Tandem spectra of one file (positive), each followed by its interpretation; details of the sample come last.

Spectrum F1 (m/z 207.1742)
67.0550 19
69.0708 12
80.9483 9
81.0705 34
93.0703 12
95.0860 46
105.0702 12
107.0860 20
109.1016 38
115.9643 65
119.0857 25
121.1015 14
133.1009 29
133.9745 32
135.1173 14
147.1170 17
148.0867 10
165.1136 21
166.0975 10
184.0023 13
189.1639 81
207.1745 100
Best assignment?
Ion formula C14H23O+; adduct and structure open. Elutes at 7.5 min.
Assigned peaks: 67.0550 C5H7+ | 69.0708 C5H9+ | 81.0705 C6H9+ | 93.0703 C7H9+ | 95.0860 C7H11+ | 105.0702 C8H9+ | 107.0860 C8H11+ | 109.1016 C8H13+ (C6H10O lost) | 119.0857 C9H11+ (C5H12O lost) | 121.1015 C9H13+ (C5H10O lost) | 133.1009 C10H13+ (C4H10O lost) | 135.1173 C10H15+ (C4H8O lost) | 147.1170 C11H15+ (C3H8O lost) | 189.1639 C14H21+ (H2O lost) | 207.1745 C14H23O+ precursor

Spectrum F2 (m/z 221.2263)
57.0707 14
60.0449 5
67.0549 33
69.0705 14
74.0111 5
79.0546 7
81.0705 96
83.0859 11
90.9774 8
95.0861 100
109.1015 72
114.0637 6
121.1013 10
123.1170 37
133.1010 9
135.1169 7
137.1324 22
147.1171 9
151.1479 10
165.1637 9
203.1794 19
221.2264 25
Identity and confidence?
Ion formula C16H29+; adduct and structure open. Elutes at 7.5 min.
Assigned peaks: 57.0707 C4H9+ | 67.0549 C5H7+ | 69.0705 C5H9+ | 79.0546 C6H7+ | 81.0705 C6H9+ | 83.0859 C6H11+ | 95.0861 C7H11+ | 109.1015 C8H13+ | 121.1013 C9H13+ | 123.1170 C9H15+ (C7H14 lost) | 135.1169 C10H15+ (C6H14 lost) | 137.1324 C10H17+ (C6H12 lost) | 151.1479 C11H19+ (C5H10 lost) | 165.1637 C12H21+ (C4H8 lost) | 221.2264 C16H29+ precursor

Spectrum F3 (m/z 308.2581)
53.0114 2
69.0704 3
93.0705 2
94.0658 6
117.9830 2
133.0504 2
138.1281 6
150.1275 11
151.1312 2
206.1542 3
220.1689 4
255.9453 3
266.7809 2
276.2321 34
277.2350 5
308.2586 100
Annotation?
Likely formula C19H33NO2 ([M+H]+, ion C19H34NO2+). Elutes at 7.7 min.
Ranked candidates for C19H33NO2 [M+H]+: methyl 9-(5-pentyl-1H-pyrrol-2-yl)nonanoate, CCCCCc1ccc(CCCCCCCCC(=O)OC)[nH]1, p=35% | CCCCCc1cc(CCCCCCCCC(=O)OC)c[nH]1 (in silico), p=3% | other, p=62%
Assigned peaks: 69.0704 C5H9+ | 93.0705 C7H9+ | 94.0658 C6H8N+ | 138.1281 C9H16N+ | 150.1275 C10H16N+ | 206.1542 C13H20NO+ | 276.2321 C18H30NO+ (CH4O lost) | 308.2586 C19H34NO2+ precursor

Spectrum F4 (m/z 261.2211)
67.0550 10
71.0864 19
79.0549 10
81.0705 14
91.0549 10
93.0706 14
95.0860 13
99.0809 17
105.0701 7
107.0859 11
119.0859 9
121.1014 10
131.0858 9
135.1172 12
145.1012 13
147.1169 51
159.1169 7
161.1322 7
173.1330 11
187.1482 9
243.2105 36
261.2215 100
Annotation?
Ion formula C18H29O+; adduct and structure open. Elutes at 7.7 min.
Assigned peaks: 67.0550 C5H7+ | 71.0864 C5H11+ | 79.0549 C6H7+ | 81.0705 C6H9+ | 91.0549 C7H7+ | 93.0706 C7H9+ | 95.0860 C7H11+ | 99.0809 C6H11O+ | 105.0701 C8H9+ | 107.0859 C8H11+ | 119.0859 C9H11+ | 121.1014 C9H13+ | 131.0858 C10H11+ | 135.1172 C10H15+ | 145.1012 C11H13+ | 147.1169 C11H15+ | 159.1169 C12H15+ | 161.1322 C12H17+ | 173.1330 C13H17+ (C5H12O lost) | 187.1482 C14H19+ (C4H10O lost) | 243.2105 C18H27+ (H2O lost) | 261.2215 C18H29O+ precursor

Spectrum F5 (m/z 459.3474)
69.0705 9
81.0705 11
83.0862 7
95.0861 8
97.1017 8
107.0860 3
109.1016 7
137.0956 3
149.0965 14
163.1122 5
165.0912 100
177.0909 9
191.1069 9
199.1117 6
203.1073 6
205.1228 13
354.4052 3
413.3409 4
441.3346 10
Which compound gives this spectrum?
Ion formula C29H47O4+; adduct and structure open. Elutes at 7.8 min.
Assigned peaks: 69.0705 C5H9+ | 81.0705 C6H9+ | 83.0862 C6H11+ | 95.0861 C7H11+ | 97.1017 C7H13+ | 109.1016 C8H13+ | 149.0965 C10H13O+ | 163.1122 C11H15O+ | 165.0912 C10H13O2+ | 177.0909 C11H13O2+ | 191.1069 C12H15O2+ | 199.1117 C14H15O+ | 203.1073 C13H15O2+ | 205.1228 C13H17O2+

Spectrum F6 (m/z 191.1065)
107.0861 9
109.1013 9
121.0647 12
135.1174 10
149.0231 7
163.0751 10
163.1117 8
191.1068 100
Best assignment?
Ion formula C12H15O2+; adduct and structure open. Elutes at 7.9 min.
Ranked candidates for C12H16O3 [M+H-H2O]+: Anisyl butyrate, CCCC(=O)OCc1ccc(OC)cc1, p=25% | other, p=75%
Assigned peaks: 107.0861 C8H11+ (C4H4O2 lost) | 109.1013 C8H13+ (C4H2O2 lost) | 121.0647 C8H9O+ (C4H6O lost) | 135.1174 C10H15+ (C2O2 lost) | 163.0751 C10H11O2+ (C2H4 lost) | 163.1117 C11H15O+ (CO lost) | 191.1068 C12H15O2+ precursor

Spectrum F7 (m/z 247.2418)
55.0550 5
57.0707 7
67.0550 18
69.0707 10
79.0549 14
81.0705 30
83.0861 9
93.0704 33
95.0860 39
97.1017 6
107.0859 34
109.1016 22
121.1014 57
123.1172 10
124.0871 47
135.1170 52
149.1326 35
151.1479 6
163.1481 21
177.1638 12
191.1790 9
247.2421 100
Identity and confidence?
Ion formula C18H31+; adduct and structure open. Elutes at 7.9 min.
Assigned peaks: 55.0550 C4H7+ | 57.0707 C4H9+ | 67.0550 C5H7+ | 69.0707 C5H9+ | 79.0549 C6H7+ | 81.0705 C6H9+ | 83.0861 C6H11+ | 93.0704 C7H9+ | 95.0860 C7H11+ | 97.1017 C7H13+ | 107.0859 C8H11+ | 109.1016 C8H13+ | 121.1014 C9H13+ | 123.1172 C9H15+ | 135.1170 C10H15+ | 149.1326 C11H17+ (C7H14 lost) | 151.1479 C11H19+ (C7H12 lost) | 163.1481 C12H19+ (C6H12 lost) | 177.1638 C13H21+ (C5H10 lost) | 191.1790 C14H23+ (C4H8 lost) | 247.2421 C18H31+ precursor

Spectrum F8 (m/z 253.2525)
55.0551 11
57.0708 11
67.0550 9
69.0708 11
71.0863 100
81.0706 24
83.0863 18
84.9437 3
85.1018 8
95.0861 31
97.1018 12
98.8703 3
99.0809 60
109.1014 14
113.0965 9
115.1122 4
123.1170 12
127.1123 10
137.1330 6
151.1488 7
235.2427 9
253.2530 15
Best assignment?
Ion formula C17H33O+; adduct and structure open. Elutes at 8.0 min.
Assigned peaks: 55.0551 C4H7+ | 57.0708 C4H9+ | 67.0550 C5H7+ | 69.0708 C5H9+ | 71.0863 C5H11+ | 81.0706 C6H9+ | 83.0863 C6H11+ | 85.1018 C6H13+ | 95.0861 C7H11+ | 97.1018 C7H13+ | 99.0809 C6H11O+ | 109.1014 C8H13+ | 113.0965 C7H13O+ | 123.1170 C9H15+ | 127.1123 C8H15O+ | 137.1330 C10H17+ | 151.1488 C11H19+ | 235.2427 C17H31+ (H2O lost) | 253.2530 C17H33O+ precursor

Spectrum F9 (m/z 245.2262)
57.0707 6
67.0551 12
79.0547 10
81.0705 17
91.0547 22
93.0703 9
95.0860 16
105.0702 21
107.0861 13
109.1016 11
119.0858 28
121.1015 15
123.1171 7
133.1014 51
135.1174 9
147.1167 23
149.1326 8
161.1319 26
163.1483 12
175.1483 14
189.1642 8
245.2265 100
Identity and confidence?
Ion formula C18H29+; adduct and structure open. Elutes at 8.2 min.
Ranked candidates for C18H30O [M+H-H2O]+: octadeca-7,9,12,15-tetraen-6-ol, CCC=CCC=CCC=CC=CC(O)CCCCC, p=44% | octadeca-3,6,10,12-tetraen-9-ol, CCC=CCC=CCC(O)C=CC=CCCCCC, p=6% | octadeca-4,6,9,12-tetraen-3-ol, CCCCCC=CCC=CCC=CC=CC(O)CC, p=4% | other, p=46%
Assigned peaks: 57.0707 C4H9+ | 67.0551 C5H7+ | 79.0547 C6H7+ | 81.0705 C6H9+ | 91.0547 C7H7+ | 93.0703 C7H9+ | 95.0860 C7H11+ | 105.0702 C8H9+ | 107.0861 C8H11+ | 109.1016 C8H13+ | 119.0858 C9H11+ | 121.1015 C9H13+ | 123.1171 C9H15+ | 133.1014 C10H13+ | 135.1174 C10H15+ | 147.1167 C11H15+ (C7H14 lost) | 149.1326 C11H17+ (C7H12 lost) | 161.1319 C12H17+ (C6H12 lost) | 163.1483 C12H19+ (C6H10 lost) | 175.1483 C13H19+ (C5H10 lost) | 189.1642 C14H21+ (C4H8 lost) | 245.2265 C18H29+ precursor

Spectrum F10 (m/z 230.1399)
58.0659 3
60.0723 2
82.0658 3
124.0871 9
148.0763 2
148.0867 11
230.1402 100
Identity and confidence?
Ion formula C12H16N5+; adduct and structure open. Elutes at 8.2 min.
Assigned peaks: 58.0659 C3H8N+ | 82.0658 C5H8N+ | 124.0871 C6H10N3+ | 148.0867 C8H10N3+ (C4H6N2 lost) | 230.1402 C12H16N5+ precursor

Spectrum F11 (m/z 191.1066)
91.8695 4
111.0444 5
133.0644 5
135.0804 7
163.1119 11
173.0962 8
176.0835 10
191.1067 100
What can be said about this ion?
Ion formula C12H15O2+; adduct and structure open. Elutes at 8.4 min.
Assigned peaks: 111.0444 C6H7O2+ (C6H8 lost) | 133.0644 C9H9O+ (C3H6O lost) | 135.0804 C9H11O+ (C3H4O lost) | 163.1119 C11H15O+ (CO lost) | 173.0962 C12H13O+ (H2O lost) | 176.0835 C11H12O2+• | 191.1067 C12H15O2+ precursor

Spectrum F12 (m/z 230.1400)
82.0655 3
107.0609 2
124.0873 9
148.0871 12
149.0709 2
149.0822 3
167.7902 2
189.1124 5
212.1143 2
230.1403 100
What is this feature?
Ion formula C12H16N5+; adduct and structure open. Elutes at 8.7 min.
Assigned peaks: 82.0655 C5H8N+ | 107.0609 C6H7N2+ | 124.0873 C6H10N3+ | 148.0871 C8H10N3+ (C4H6N2 lost) | 149.0709 C6H7N5+• | 149.0822 C7H9N4+ (C5H7N lost) | 230.1403 C12H16N5+ precursor

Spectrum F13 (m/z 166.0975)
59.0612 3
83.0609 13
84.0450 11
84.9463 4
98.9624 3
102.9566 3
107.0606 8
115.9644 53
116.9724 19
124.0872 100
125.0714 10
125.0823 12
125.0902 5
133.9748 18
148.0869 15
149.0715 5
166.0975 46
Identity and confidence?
Likely formula C8H11N3O ([M+H]+, ion C8H12N3O+). Elutes at 9.2 min.
Assigned peaks: 83.0609 C4H7N2+ (C4H5NO lost) | 84.0450 C4H6NO+ (C4H6N2 lost) | 107.0606 C6H7N2+ (C2H5NO lost) | 124.0872 C6H10N3+ (C2H2O lost) | 125.0714 C6H9N2O+ (C2H3N lost) | 148.0869 C8H10N3+ (H2O lost) | 149.0715 C8H9N2O+ (NH3 lost) | 166.0975 C8H12N3O+ precursor

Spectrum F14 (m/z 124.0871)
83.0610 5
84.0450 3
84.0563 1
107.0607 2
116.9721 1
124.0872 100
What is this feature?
Ion formula C6H10N3+; adduct and structure open. Elutes at 9.3 min.
Assigned peaks: 83.0610 C4H7N2+ (C2H3N lost) | 84.0563 C3H6N3+ (C3H4 lost) | 107.0607 C6H7N2+ (NH3 lost) | 124.0872 C6H10N3+ precursor

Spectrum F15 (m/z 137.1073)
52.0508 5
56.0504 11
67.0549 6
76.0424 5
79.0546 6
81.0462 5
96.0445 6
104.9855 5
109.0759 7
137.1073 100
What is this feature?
Ion formula C8H13N2+; adduct and structure open. Elutes at 9.3 min.
Ranked candidates: Milameline, CON=CC1=CCCN(C)C1 as [M+H-H2O]+, p=28% | 1-azabicyclo[2.2.2]octane-4-carbonitrile, N#CC12CCN(CC1)CC2 as [M+H]+, p=8% | 9-methyl-4,5-dihydro-1H-1,4-diazonine, CC1=CC=CCNC=CN1 as [M+H]+, p=3% | other, p=61%
Assigned peaks: 56.0504 C3H6N+ (C5H7N lost) | 67.0549 C5H7+ (C3H6N2 lost) | 79.0546 C6H7+ (C2H6N2 lost) | 109.0759 C6H9N2+ (C2H4 lost) | 137.1073 C8H13N2+ precursor

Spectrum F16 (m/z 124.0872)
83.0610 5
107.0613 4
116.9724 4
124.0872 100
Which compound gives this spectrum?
Ion formula C6H10N3+; adduct and structure open. Elutes at 11.6 min.
Assigned peaks: 83.0610 C4H7N2+ (C2H3N lost) | 107.0613 C6H7N2+ (NH3 lost) | 124.0872 C6H10N3+ precursor

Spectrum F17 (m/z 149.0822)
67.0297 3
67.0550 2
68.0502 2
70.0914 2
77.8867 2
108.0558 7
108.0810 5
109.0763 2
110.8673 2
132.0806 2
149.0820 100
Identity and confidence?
Ion formula C7H9N4+; adduct and structure open. Elutes at 11.7 min.
Assigned peaks: 67.0297 C3H3N2+ (C4H6N2 lost) | 67.0550 C5H7+ (C2H2N4 lost) | 68.0502 C4H6N+ (C3H3N3 lost) | 108.0558 C5H6N3+ (C2H3N lost) | 109.0763 C6H9N2+ (CN2 lost) | 149.0820 C7H9N4+ precursor

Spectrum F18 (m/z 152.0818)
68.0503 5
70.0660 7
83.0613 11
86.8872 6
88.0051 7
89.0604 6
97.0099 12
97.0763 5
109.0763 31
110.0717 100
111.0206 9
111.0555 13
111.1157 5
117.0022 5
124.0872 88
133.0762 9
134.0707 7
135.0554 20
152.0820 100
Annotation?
Ion formula C7H10N3O+; adduct and structure open. Elutes at 11.7 min.
Ranked candidates for C7H11N3O2 [M+H-H2O]+: 3-amino-4-(1H-imidazol-5-yl)butanoic acid, NC(CC(=O)O)Cc1cnc[nH]1, p=30% | 1-Methyl-L-histidine, Cn1cnc(CC(N)C(=O)O)c1, p=4% | other, p=66%
Assigned peaks: 68.0503 C4H6N+ (C3H4N2O lost) | 70.0660 C4H8N+ (C3H2N2O lost) | 83.0613 C4H7N2+ (C3H3NO lost) | 97.0763 C5H9N2+ (C2HNO lost) | 109.0763 C6H9N2+ (HNCO lost) | 110.0717 C5H8N3+ (C2H2O lost) | 111.0555 C5H7N2O+ (C2H3N lost) | 124.0872 C6H10N3+ (CO lost) | 134.0707 C7H8N3+ (H2O lost) | 135.0554 C7H7N2O+ (NH3 lost) | 152.0820 C7H10N3O+ precursor

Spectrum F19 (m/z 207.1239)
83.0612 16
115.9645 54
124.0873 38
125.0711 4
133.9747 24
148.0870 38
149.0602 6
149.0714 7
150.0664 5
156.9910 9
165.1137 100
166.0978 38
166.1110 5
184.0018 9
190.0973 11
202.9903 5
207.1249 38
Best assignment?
Ion formula C10H15N4O+; adduct and structure open. Elutes at 11.7 min.
Assigned peaks: 83.0612 C4H7N2+ | 124.0873 C6H10N3+ (C4H5NO lost) | 125.0711 C6H9N2O+ (C4H6N2 lost) | 148.0870 C8H10N3+ (C2H5NO lost) | 149.0714 C8H9N2O+ (C2H6N2 lost) | 150.0664 C7H8N3O+ (C3H7N lost) | 165.1137 C8H13N4+ (C2H2O lost) | 166.0978 C8H12N3O+ (C2H3N lost) | 190.0973 C10H12N3O+ (NH3 lost) | 207.1249 C10H15N4O+ precursor

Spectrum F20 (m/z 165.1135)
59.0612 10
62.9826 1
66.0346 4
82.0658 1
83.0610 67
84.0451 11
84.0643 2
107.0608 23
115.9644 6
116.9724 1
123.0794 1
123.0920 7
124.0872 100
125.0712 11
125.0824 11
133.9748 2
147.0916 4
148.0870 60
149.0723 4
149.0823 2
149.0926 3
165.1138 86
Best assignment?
Ion formula C8H13N4+; adduct and structure open. Elutes at 11.8 min.
Assigned peaks: 59.0612 C2H7N2+ | 83.0610 C4H7N2+ (C4H6N2 lost) | 107.0608 C6H7N2+ (C2H6N2 lost) | 123.0920 C7H11N2+ (CH2N2 lost) | 124.0872 C6H10N3+ (C2H3N lost) | 125.0824 C5H9N4+ (C3H4 lost) | 148.0870 C8H10N3+ (NH3 lost) | 165.1138 C8H13N4+ precursor

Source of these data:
Species: Rattus norvegicus
Acquired on: Q Exactive
Study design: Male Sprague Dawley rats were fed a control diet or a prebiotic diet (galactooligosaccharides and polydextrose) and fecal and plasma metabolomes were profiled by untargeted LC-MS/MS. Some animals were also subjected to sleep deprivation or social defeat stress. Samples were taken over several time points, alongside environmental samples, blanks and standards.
Latitude and longitude as deposited: 42.06 N, 87.67 W
Strain: Sprague Dawley
Method: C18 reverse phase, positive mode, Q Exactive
Time: time point 3
Sleep: ad libitum
Treatment: prebiotic diet (GOS and polydextrose)
Material: feces
Extract: methanol-water methanol-water (1:1)
Dataset: ONR Primary - Stool and Plasma
